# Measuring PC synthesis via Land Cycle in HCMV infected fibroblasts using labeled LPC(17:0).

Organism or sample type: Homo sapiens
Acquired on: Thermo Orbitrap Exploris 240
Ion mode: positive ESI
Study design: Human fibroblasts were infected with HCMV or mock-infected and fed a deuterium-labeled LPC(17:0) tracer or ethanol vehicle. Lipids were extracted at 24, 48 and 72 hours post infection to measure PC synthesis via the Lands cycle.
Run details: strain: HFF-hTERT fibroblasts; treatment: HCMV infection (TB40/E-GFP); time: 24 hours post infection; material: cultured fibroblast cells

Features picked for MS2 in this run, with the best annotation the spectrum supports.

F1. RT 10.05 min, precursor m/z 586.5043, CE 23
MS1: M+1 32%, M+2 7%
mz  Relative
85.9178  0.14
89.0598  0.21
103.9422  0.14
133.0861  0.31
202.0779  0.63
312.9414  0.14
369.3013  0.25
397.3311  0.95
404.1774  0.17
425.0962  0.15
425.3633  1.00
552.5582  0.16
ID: Ion C34H68NO6+, likely [M+NH4]+ of C34H64O6; structure open.
Peak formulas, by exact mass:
- m/z 397.3311 C24H45O4+
- m/z 425.3633 C26H49O4+

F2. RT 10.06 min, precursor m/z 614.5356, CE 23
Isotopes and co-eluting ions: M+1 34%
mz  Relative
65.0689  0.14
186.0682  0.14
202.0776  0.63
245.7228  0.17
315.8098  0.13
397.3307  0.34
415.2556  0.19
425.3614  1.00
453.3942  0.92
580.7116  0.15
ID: Ion C36H72NO6+, likely [M+NH4]+ of C36H68O6; structure open. Likely class: Glycerolipids.
Peak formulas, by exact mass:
- m/z 397.3307 C24H45O4+
- m/z 425.3614 C26H49O4+
- m/z 453.3942 C28H53O4+

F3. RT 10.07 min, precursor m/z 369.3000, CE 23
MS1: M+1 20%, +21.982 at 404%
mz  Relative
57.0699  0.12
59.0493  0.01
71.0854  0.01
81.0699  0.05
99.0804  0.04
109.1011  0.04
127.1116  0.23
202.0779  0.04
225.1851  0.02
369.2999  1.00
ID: Ion formula C22H41O4+; adduct and structure open. Likely class: Fatty Acyls. May be an in-source fragment.
Peak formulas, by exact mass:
- m/z 57.0699 C4H9+
- m/z 59.0493 C3H7O+
- m/z 71.0854 C5H11+
- m/z 81.0699 C6H9+
- m/z 99.0804 C6H11O+
- m/z 109.1011 C8H13+
- m/z 127.1116 C8H15O+
- m/z 225.1851 C14H25O2+
- m/z 369.2999 precursor
